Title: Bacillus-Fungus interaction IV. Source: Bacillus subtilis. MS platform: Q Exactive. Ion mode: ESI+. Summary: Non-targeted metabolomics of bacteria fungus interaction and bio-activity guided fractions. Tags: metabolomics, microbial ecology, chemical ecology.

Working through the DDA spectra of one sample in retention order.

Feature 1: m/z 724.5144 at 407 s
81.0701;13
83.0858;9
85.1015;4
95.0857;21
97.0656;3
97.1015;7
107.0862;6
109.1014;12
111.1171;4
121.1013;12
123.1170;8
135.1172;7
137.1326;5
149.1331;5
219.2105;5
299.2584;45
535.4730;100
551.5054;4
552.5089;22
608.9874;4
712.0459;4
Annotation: Level 3: PG 31:1 | C37H71O10P | [M+NH4]+.
Peaks: 81.0701 C6H9+ | 83.0858 C6H11+ | 95.0857 C7H11+ | 97.1015 C7H13+ | 107.0862 C8H11+ | 109.1014 C8H13+ | 121.1013 C9H13+ | 123.1170 C9H15+ | 135.1172 C10H15+ | 137.1326 C10H17+ | 149.1331 C11H17+ | 219.2105 C16H27+ | 299.2584 C18H35O3+ | 535.4730 C34H63O4+ | 551.5054 C35H67O4+

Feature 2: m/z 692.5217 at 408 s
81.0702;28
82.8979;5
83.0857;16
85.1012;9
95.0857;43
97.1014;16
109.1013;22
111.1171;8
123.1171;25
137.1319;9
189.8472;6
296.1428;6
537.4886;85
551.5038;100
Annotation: Lipid: PE 32:0 (C37H74NO8P, [M+H]+). Only the total of carbons and double bonds is known.
Peaks: 81.0702 C6H9+ | 83.0857 C6H11+ | 85.1012 C6H13+ | 95.0857 C7H11+ | 97.1014 C7H13+ | 109.1013 C8H13+ | 111.1171 C8H15+ | 123.1171 C9H15+ | 137.1319 C10H17+ | 537.4886 C34H65O4+ | 551.5038 C35H67O4+

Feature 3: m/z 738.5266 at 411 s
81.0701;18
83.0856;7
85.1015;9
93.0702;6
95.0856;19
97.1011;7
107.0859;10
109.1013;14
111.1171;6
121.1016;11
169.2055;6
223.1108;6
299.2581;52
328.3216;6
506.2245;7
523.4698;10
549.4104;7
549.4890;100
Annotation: PG 32:1, C38H73O10P, [M+NH4]+; phosphatidylglycerol (or its isomer BMP) by its class-specific fragments. Sum composition; the individual chains are not resolved.
Peaks: 81.0701 C6H9+ | 83.0856 C6H11+ | 85.1015 C6H13+ | 93.0702 C7H9+ | 95.0856 C7H11+ | 97.1011 C7H13+ | 107.0859 C8H11+ | 109.1013 C8H13+ | 111.1171 C8H15+ | 121.1016 C9H13+ | 299.2581 C18H35O3+ | 328.3216 C20H42NO2+ | 549.4890 C35H65O4+

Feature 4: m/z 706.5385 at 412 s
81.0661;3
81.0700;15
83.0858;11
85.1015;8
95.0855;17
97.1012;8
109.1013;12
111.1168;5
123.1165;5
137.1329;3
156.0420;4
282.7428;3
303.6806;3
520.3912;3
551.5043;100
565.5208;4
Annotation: The ion is C38H77NO8P+. Class: Glycerophospholipids. (p = 1.00).
Peaks: 81.0700 C6H9+ | 83.0858 C6H11+ | 85.1015 C6H13+ | 95.0855 C7H11+ | 97.1012 C7H13+ | 109.1013 C8H13+ | 111.1168 C8H15+ | 123.1165 C9H15+ | 551.5043 C35H67O4+

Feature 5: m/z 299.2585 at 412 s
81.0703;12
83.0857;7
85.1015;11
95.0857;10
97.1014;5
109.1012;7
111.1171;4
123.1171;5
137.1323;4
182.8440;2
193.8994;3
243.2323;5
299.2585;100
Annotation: The ion is C18H35O3+. May be an in-source fragment. (p = 1.00).
Peaks: 81.0703 C6H9+ | 83.0857 C6H11+ | 85.1015 C6H13+ | 95.0857 C7H11+ | 97.1014 C7H13+ | 109.1012 C8H13+ | 111.1171 C8H15+ | 123.1171 C9H15+ | 137.1323 C10H17+ | 243.2323 C15H31O2+ (loss of C3H4O) | 299.2585 C18H35O3+ (precursor)

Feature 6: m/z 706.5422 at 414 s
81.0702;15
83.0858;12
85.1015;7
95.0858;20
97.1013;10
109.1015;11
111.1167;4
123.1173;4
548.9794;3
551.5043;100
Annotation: The ion is C38H77NO8P+. (p = 1.00).
Peaks: 81.0702 C6H9+ | 83.0858 C6H11+ | 85.1015 C6H13+ | 95.0858 C7H11+ | 97.1013 C7H13+ | 109.1015 C8H13+ | 123.1173 C9H15+ | 551.5043 C35H67O4+

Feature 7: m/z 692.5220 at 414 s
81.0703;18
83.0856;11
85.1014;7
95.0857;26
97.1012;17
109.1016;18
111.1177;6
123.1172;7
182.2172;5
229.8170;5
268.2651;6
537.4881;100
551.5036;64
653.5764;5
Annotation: Level 3: PE 32:0 | C37H74NO8P | [M+H]+. Sum composition; the individual chains are not resolved.
Peaks: 81.0703 C6H9+ | 83.0856 C6H11+ | 85.1014 C6H13+ | 95.0857 C7H11+ | 97.1012 C7H13+ | 109.1016 C8H13+ | 111.1177 C8H15+ | 123.1172 C9H15+ | 537.4881 C34H65O4+ | 551.5036 C35H67O4+

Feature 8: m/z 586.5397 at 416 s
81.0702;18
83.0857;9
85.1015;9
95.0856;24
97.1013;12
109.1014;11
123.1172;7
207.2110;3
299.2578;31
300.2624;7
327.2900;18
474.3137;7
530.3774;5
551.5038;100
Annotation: Head-group and chain ions give diacylglycerol: DG 15:0_17:0, C35H68O5, [M+NH4]+.
Peaks: 81.0702 C6H9+ | 83.0857 C6H11+ | 85.1015 C6H13+ | 95.0856 C7H11+ | 97.1013 C7H13+ | 109.1014 C8H13+ | 123.1172 C9H15+ | 299.2578 C18H35O3+ | 327.2900 C20H39O3+ | 551.5038 C35H67O4+ (loss of H2O + NH3)

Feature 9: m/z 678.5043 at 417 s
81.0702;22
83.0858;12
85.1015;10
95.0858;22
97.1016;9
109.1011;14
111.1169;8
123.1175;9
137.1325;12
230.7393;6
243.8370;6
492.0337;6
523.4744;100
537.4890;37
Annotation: [M+H]+ of PE 31:0, C36H72NO8P (rule-based lipid annotation). Only the total of carbons and double bonds is known.
Peaks: 81.0702 C6H9+ | 83.0858 C6H11+ | 85.1015 C6H13+ | 95.0858 C7H11+ | 97.1016 C7H13+ | 109.1011 C8H13+ | 111.1169 C8H15+ | 123.1175 C9H15+ | 137.1325 C10H17+ | 523.4744 C33H63O4+ | 537.4890 C34H65O4+

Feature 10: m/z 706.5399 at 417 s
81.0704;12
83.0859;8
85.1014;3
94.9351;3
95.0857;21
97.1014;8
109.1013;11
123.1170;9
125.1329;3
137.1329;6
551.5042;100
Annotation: The ion is C38H77NO8P+. Class: Glycerophospholipids. (p = 1.00).
Peaks: 81.0704 C6H9+ | 83.0859 C6H11+ | 95.0857 C7H11+ | 97.1014 C7H13+ | 109.1013 C8H13+ | 123.1170 C9H15+ | 137.1329 C10H17+ | 551.5042 C35H67O4+

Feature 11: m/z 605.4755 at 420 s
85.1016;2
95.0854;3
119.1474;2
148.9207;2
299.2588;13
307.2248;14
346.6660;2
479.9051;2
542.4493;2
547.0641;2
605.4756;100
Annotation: Best ion formula, uncertain: C35H66NaO6+.
Peaks: 85.1016 C6H13+ | 95.0854 C7H11+ | 299.2588 C18H35O3+ | 307.2248 C17H32NaO3+ | 605.4756 C35H66NaO6+ (precursor)

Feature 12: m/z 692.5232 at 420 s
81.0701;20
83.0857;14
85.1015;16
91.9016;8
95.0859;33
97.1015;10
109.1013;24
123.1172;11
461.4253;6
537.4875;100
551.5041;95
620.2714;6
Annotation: [M+H]+ of PE 32:0, C37H74NO8P (rule-based lipid annotation).
Peaks: 81.0701 C6H9+ | 83.0857 C6H11+ | 85.1015 C6H13+ | 95.0859 C7H11+ | 97.1015 C7H13+ | 109.1013 C8H13+ | 123.1172 C9H15+ | 537.4875 C34H65O4+ | 551.5041 C35H67O4+

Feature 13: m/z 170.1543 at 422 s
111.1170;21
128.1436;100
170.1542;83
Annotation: Likely formula C10H19NO ([M+H]+, ion C10H20NO+). (p = 0.90).
Possible structures for C10H19NO [M+H]+ (probability): 0.30 N-oct-7-enylacetamide, C=CCCCCCCNC(C)=O | 0.70 other
Peaks: 111.1170 C8H15+ (loss of C2H5NO) | 128.1436 C8H18N+ (loss of C2H2O) | 170.1542 C10H20NO+ (precursor)

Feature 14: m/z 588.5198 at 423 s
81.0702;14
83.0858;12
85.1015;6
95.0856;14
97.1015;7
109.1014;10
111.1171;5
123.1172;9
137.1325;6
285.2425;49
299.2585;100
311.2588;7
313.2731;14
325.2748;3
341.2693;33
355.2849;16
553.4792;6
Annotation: Likely formula C34H66O6 ([M+NH4]+, ion C34H70NO6+). (p = 0.95).
Peaks: 81.0702 C6H9+ | 83.0858 C6H11+ | 85.1015 C6H13+ | 95.0856 C7H11+ | 97.1015 C7H13+ | 109.1014 C8H13+ | 111.1171 C8H15+ | 123.1172 C9H15+ | 137.1325 C10H17+ | 285.2425 C17H33O3+ | 299.2585 C18H35O3+ | 311.2588 C19H35O3+ | 313.2731 C19H37O3+

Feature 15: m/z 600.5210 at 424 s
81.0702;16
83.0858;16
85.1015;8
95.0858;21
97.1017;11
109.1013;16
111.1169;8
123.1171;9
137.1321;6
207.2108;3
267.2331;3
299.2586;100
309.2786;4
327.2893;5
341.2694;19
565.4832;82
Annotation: Likely formula C35H66O6 ([M+NH4]+, ion C35H70NO6+). (p = 1.00).
Peaks: 81.0702 C6H9+ | 83.0858 C6H11+ | 85.1015 C6H13+ | 95.0858 C7H11+ | 97.1017 C7H13+ | 109.1013 C8H13+ | 111.1169 C8H15+ | 123.1171 C9H15+ | 137.1321 C10H17+ | 299.2586 C18H35O3+ | 327.2893 C20H39O3+ | 341.2694 C20H37O4+ | 565.4832 C35H65O5+ (loss of H2O + NH3)

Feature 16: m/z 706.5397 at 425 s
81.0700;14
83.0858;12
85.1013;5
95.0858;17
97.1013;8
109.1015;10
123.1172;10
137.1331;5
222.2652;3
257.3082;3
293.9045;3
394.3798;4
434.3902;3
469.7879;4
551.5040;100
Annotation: The ion is C38H77NO8P+. (p = 1.00).
Peaks: 81.0700 C6H9+ | 83.0858 C6H11+ | 85.1013 C6H13+ | 95.0858 C7H11+ | 97.1013 C7H13+ | 109.1015 C8H13+ | 123.1172 C9H15+ | 137.1331 C10H17+ | 551.5040 C35H67O4+

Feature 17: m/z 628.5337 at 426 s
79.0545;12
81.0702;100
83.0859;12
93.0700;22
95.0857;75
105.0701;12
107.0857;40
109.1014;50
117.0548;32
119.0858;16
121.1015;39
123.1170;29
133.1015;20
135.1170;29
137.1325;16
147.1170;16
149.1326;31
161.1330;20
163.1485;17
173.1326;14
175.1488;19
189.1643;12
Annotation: Likely formula C40H66O4 ([M+NH4]+, ion C40H70NO4+). (p = 0.98).
Peaks: 79.0545 C6H7+ | 81.0702 C6H9+ | 83.0859 C6H11+ | 93.0700 C7H9+ | 95.0857 C7H11+ | 105.0701 C8H9+ | 107.0857 C8H11+ | 109.1014 C8H13+ | 117.0548 C5H9O3+ | 119.0858 C9H11+ | 121.1015 C9H13+ | 123.1170 C9H15+ | 133.1015 C10H13+ | 135.1170 C10H15+ | 137.1325 C10H17+ | 147.1170 C11H15+ | 149.1326 C11H17+ | 161.1330 C12H17+ | 163.1485 C12H19+ | 173.1326 C13H17+ | 175.1488 C13H19+ | 189.1643 C14H21+

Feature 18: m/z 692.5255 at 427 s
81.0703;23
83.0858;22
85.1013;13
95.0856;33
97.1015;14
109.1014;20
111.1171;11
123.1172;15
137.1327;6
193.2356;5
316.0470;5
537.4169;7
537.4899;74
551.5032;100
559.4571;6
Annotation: phosphatidylethanolamine; PE 32:0; C37H74NO8P; [M+H]+.
Peaks: 81.0703 C6H9+ | 83.0858 C6H11+ | 85.1013 C6H13+ | 95.0856 C7H11+ | 97.1015 C7H13+ | 109.1014 C8H13+ | 111.1171 C8H15+ | 123.1172 C9H15+ | 137.1327 C10H17+ | 537.4899 C34H65O4+ | 551.5032 C35H67O4+

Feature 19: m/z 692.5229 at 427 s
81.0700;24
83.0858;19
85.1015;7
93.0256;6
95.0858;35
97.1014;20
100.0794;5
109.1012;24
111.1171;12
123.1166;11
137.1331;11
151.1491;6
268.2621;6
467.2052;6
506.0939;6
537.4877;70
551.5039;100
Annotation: PE 32:0, C37H74NO8P, [M+H]+; phosphatidylethanolamine by its class-specific fragments.
Peaks: 81.0700 C6H9+ | 83.0858 C6H11+ | 85.1015 C6H13+ | 95.0858 C7H11+ | 97.1014 C7H13+ | 109.1012 C8H13+ | 111.1171 C8H15+ | 123.1166 C9H15+ | 137.1331 C10H17+ | 151.1491 C11H19+ | 537.4877 C34H65O4+ | 551.5039 C35H67O4+

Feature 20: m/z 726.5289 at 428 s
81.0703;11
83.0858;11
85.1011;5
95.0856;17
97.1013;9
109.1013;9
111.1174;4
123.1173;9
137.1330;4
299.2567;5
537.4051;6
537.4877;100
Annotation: Level 3: PG 31:0 | C37H73O10P | [M+NH4]+. Sum composition; the individual chains are not resolved.
Peaks: 81.0703 C6H9+ | 83.0858 C6H11+ | 85.1011 C6H13+ | 95.0856 C7H11+ | 97.1013 C7H13+ | 109.1013 C8H13+ | 123.1173 C9H15+ | 137.1330 C10H17+ | 537.4877 C34H65O4+

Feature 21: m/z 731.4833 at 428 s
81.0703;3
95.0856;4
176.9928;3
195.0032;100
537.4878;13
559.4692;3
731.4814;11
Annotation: Likely formula C37H73O10P ([M+Na]+, ion C37H73NaO10P+). Class: Glycerophospholipids. (p = 0.98).
Peaks: 95.0856 C7H11+ | 195.0032 C3H9NaO6P+ | 731.4814 C37H73NaO10P+ (precursor)

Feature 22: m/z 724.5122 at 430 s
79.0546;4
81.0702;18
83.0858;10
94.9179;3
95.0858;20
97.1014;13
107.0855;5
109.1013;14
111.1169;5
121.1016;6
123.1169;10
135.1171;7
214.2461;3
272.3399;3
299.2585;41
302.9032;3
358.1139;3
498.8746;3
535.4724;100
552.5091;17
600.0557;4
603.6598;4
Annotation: Level 3: PG 31:1 | C37H71O10P | [M+NH4]+.
Peaks: 79.0546 C6H7+ | 81.0702 C6H9+ | 83.0858 C6H11+ | 95.0858 C7H11+ | 97.1014 C7H13+ | 107.0855 C8H11+ | 109.1013 C8H13+ | 111.1169 C8H15+ | 121.1016 C9H13+ | 123.1169 C9H15+ | 135.1171 C10H15+ | 299.2585 C18H35O3+ | 535.4724 C34H63O4+

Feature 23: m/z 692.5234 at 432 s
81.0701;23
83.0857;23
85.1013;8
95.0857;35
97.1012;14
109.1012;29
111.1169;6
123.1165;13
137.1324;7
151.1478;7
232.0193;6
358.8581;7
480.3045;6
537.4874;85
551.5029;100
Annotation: [M+H]+ of PE 32:0, C37H74NO8P (rule-based lipid annotation).
Peaks: 81.0701 C6H9+ | 83.0857 C6H11+ | 85.1013 C6H13+ | 95.0857 C7H11+ | 97.1012 C7H13+ | 109.1012 C8H13+ | 111.1169 C8H15+ | 123.1165 C9H15+ | 137.1324 C10H17+ | 151.1478 C11H19+ | 537.4874 C34H65O4+ | 551.5029 C35H67O4+

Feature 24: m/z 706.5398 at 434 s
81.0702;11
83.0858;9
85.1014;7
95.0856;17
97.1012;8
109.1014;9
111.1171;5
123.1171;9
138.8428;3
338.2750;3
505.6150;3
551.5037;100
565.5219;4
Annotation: The ion is C38H77NO8P+. (p = 1.00).
Peaks: 81.0702 C6H9+ | 83.0858 C6H11+ | 85.1014 C6H13+ | 95.0856 C7H11+ | 97.1012 C7H13+ | 109.1014 C8H13+ | 111.1171 C8H15+ | 123.1171 C9H15+ | 551.5037 C35H67O4+

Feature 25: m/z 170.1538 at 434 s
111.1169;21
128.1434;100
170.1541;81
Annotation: Likely formula C10H19NO ([M+H]+, ion C10H20NO+). (p = 0.90).
Possible structures for C10H19NO [M+H]+ (probability): 0.30 N-oct-7-enylacetamide, C=CCCCCCCNC(C)=O | 0.70 other
Peaks: 111.1169 C8H15+ (loss of C2H5NO) | 128.1434 C8H18N+ (loss of C2H2O) | 170.1541 C10H20NO+ (precursor)
